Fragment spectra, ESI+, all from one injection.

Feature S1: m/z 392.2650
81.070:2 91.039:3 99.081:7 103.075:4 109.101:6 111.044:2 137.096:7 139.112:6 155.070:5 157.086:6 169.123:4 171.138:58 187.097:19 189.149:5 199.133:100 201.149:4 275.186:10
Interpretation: Ion C19H38NO7+, likely [M+NH4]+ of C19H34O7; structure open. Observed at 625 s.
Peaks:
  99.081: C6H11O+
  103.075: C5H11O2+
  109.101: C8H13+
  137.096: C9H13O+
  139.112: C9H15O+
  155.070: C8H11O3+
  157.086: C8H13O3+
  169.123: C10H17O2+
  171.138: C10H19O2+
  187.097: C9H15O4+
  189.149: C10H21O3+
  199.133: C11H19O3+
  201.149: C11H21O3+
  275.186: C14H27O5+

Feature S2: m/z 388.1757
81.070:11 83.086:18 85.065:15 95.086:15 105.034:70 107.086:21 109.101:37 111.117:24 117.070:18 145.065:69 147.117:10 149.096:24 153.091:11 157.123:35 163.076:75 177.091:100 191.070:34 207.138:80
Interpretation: Composition C21H26NO6+; not identified further. Observed at 629 s.
Peaks:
  81.070: C6H9+
  83.086: C6H11+
  85.065: C5H9O+
  95.086: C7H11+
  105.034: C7H5O+
  107.086: C8H11+
  109.101: C8H13+
  111.117: C8H15+
  117.070: C9H9+
  145.065: C10H9O+
  147.117: C11H15+
  149.096: C10H13O+
  153.091: C9H13O2+
  157.123: C9H17O2+
  163.076: C10H11O2+
  177.091: C11H13O2+
  191.070: C11H11O3+
  207.138: C13H19O2+

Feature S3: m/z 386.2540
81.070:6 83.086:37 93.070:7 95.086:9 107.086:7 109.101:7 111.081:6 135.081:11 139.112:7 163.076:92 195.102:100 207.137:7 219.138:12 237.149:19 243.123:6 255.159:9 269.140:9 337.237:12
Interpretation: Ion C20H36NO6+, likely [M+NH4]+ of C20H32O6; structure open. Observed at 632 s.
Peaks:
  81.070: C6H9+
  83.086: C6H11+
  93.070: C7H9+
  95.086: C7H11+
  107.086: C8H11+
  109.101: C8H13+
  111.081: C7H11O+
  135.081: C9H11O+
  139.112: C9H15O+
  163.076: C10H11O2+
  195.102: C11H15O3+
  207.137: C13H19O2+
  237.149: C14H21O3+
  243.123: C12H19O5+
  255.159: C14H23O4+
  269.140: C14H21O5+

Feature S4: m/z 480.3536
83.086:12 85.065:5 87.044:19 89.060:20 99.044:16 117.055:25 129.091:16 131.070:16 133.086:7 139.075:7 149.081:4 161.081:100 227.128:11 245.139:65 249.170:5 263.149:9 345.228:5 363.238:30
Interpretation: Ion C24H50NO8+, likely [M+NH4]+ of C24H46O8; structure open. Observed at 633 s.
Peaks:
  83.086: C6H11+
  85.065: C5H9O+
  87.044: C4H7O2+
  89.060: C4H9O2+
  99.044: C5H7O2+
  117.055: C5H9O3+
  129.091: C7H13O2+
  131.070: C6H11O3+
  133.086: C6H13O3+
  139.075: C8H11O2+
  161.081: C7H13O4+
  227.128: C12H19O4+
  245.139: C12H21O5+
  249.170: C12H25O5+
  263.149: C12H23O6+
  363.238: C18H35O7+

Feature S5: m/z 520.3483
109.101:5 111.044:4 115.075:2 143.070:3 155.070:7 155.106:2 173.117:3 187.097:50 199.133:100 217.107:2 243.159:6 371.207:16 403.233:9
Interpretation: Ion C26H50NO9+, likely [M+NH4]+ of C26H46O9; structure open. Observed at 638 s.
Peaks:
  109.101: C8H13+
  155.070: C8H11O3+
  187.097: C9H15O4+
  199.133: C11H19O3+
  243.159: C13H23O4+
  403.233: C20H35O8+

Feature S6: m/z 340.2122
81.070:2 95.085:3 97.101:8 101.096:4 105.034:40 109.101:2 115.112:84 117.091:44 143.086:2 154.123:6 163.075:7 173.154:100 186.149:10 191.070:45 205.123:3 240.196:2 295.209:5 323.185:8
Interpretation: Ion C18H30NO5+, likely [M+NH4]+ of C18H26O5; structure open. Likely class: Benzene and substituted derivatives. Observed at 638 s.
Peaks:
  97.101: C7H13+
  101.096: C6H13O+
  105.034: C7H5O+
  115.112: C7H15O+
  117.091: C6H13O2+
  154.123: C9H16NO+
  163.075: C10H11O2+
  173.154: C10H21O2+
  186.149: C10H20NO2+
  323.185: C18H27O5+ loss of NH3

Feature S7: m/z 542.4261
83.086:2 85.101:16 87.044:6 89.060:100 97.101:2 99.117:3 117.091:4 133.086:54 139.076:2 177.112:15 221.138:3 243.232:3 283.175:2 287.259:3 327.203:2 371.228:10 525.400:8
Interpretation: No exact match. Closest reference: Polidocanol, CCCCCCCCCCCCOCCOCCOCCOCCOCCOCCOCCOCCOCCO ([M+NH4]+ 600.4681), shifted by -58.0419 (-C3H6O). Formula C27H56O9, [M+NH4]+. The formula is firmer than the structure. Observed at 640 s.
Peaks:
  83.086: C6H11+
  85.101: C6H13+
  87.044: C4H7O2+
  89.060: C4H9O2+
  97.101: C7H13+
  99.117: C7H15+
  117.091: C6H13O2+
  133.086: C6H13O3+
  177.112: C8H17O4+
  221.138: C10H21O5+
  243.232: C15H31O2+
  283.175: C12H27O7+
  327.203: C14H31O8+
  371.228: C16H35O9+
  525.400: C27H57O9+ loss of NH3

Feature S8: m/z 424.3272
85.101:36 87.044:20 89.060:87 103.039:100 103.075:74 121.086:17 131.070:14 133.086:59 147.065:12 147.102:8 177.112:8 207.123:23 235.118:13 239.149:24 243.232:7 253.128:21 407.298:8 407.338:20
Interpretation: Ion C21H46NO7+, likely [M+NH4]+ of C21H42O7; structure open. Observed at 642 s.
Peaks:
  85.101: C6H13+
  87.044: C4H7O2+
  89.060: C4H9O2+
  103.039: C4H7O3+
  103.075: C5H11O2+
  121.086: C5H13O3+
  131.070: C6H11O3+
  133.086: C6H13O3+
  147.065: C6H11O4+
  147.102: C7H15O3+
  177.112: C8H17O4+
  207.123: C9H19O5+
  239.149: C10H23O6+
  243.232: C15H31O2+
  253.128: C10H21O7+
Possible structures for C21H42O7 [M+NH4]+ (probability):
  CCCCCCCCCCCOCCOCCOCCOCCOCC(=O)O (0.50)
  none of these (0.50)

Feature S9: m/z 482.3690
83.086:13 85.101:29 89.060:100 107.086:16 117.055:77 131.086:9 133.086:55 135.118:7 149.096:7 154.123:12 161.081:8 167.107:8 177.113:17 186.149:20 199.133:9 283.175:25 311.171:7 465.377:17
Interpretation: Ion C24H52NO8+, likely [M+NH4]+ of C24H48O8; structure open. Likely class: Carboxylic acids and derivatives. Observed at 663 s.
Peaks:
  83.086: C6H11+
  85.101: C6H13+
  89.060: C4H9O2+
  107.086: C8H11+
  117.055: C5H9O3+
  131.086: C10H11+
  133.086: C6H13O3+
  135.118: C10H15+
  149.096: C10H13O+
  154.123: C9H16NO+
  161.081: C7H13O4+
  167.107: C10H15O2+
  177.113: C8H17O4+
  186.149: C10H20NO2+
  199.133: C11H19O3+
  283.175: C12H27O7+
  311.171: C13H27O8+
Possible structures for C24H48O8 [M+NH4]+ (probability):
  CCCCCCCCCCCOCCOCCOCCOCCOCCOCC(=O)OC (in silico) (0.17)
  none of these (0.83)

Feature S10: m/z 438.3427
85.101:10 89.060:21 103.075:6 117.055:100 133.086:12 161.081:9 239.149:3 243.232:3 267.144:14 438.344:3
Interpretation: Ion C22H48NO7+, likely [M+NH4]+ of C22H44O7; structure open. Observed at 663 s.
Peaks:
  85.101: C6H13+
  89.060: C4H9O2+
  103.075: C5H11O2+
  117.055: C5H9O3+
  133.086: C6H13O3+
  161.081: C7H13O4+
  267.144: C11H23O7+
  438.344: precursor
Possible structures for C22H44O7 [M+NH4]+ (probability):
  CCCCCCCCCCCOCCOCCOCCOCCOCC(=O)OC (in silico) (0.17)
  none of these (0.83)

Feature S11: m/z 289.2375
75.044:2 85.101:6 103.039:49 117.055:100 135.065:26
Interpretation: Ion C16H33O4+, likely [M+H]+ of C16H32O4; structure open. Observed at 668 s.
Peaks:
  85.101: C6H13+
  103.039: C4H7O3+
  117.055: C5H9O3+
  135.065: C5H11O4+

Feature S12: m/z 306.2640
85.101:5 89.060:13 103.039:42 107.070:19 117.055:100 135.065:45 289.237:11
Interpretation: Ion C16H36NO4+, likely [M+NH4]+ of C16H32O4; structure open. Observed at 669 s.
Peaks:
  85.101: C6H13+
  103.039: C4H7O3+
  107.070: C4H11O3+
  117.055: C5H9O3+
  135.065: C5H11O4+
  289.237: C16H33O4+ loss of NH3

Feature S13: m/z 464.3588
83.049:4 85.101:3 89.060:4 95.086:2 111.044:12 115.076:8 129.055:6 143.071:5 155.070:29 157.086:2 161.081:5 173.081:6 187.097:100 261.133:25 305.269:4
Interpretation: Ion C24H50NO7+, likely [M+NH4]+ of C24H46O7; structure open. Observed at 675 s.
Peaks:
  111.044: C6H7O2+
  115.076: C6H11O2+
  129.055: C6H9O3+
  143.071: C7H11O3+
  155.070: C8H11O3+
  161.081: C7H13O4+
  173.081: C8H13O4+
  187.097: C9H15O4+
Possible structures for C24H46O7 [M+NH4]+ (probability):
  CCCCCCCCCCCOCCOCCOCCOC(=O)CCCCCC(=O)O (in silico) (0.13)
  6-[2-[2-(2-dodecoxyethoxy)ethoxy]ethoxy]-6-oxohexanoic acid, CCCCCCCCCCCCOCCOCCOCCOC(=O)CCCCC(=O)O (0.06)
  none of these (0.81)

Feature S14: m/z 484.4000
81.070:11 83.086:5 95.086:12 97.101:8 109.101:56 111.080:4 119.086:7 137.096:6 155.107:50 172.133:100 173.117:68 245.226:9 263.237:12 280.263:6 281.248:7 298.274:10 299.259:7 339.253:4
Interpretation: Best ion formula, uncertain: C28H54NO5+. Observed at 693 s.
Peaks:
  81.070: C6H9+
  83.086: C6H11+
  95.086: C7H11+
  97.101: C7H13+
  109.101: C8H13+
  111.080: C7H11O+
  119.086: C9H11+
  137.096: C9H13O+
  155.107: C9H15O2+
  172.133: C9H18NO2+
  173.117: C9H17O3+
  245.226: C18H29+
  263.237: C18H31O+
  280.263: C18H34NO+
  281.248: C18H33O2+
  298.274: C18H36NO2+
  299.259: C18H35O3+

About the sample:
Source given for the study: environmental samples
Mass spectrometer: Q Exactive
Material: reef water dissolved organic matter
Setting: coral reef
Data set: Moorea2021 Diel PearlJam Recharge
MassIVE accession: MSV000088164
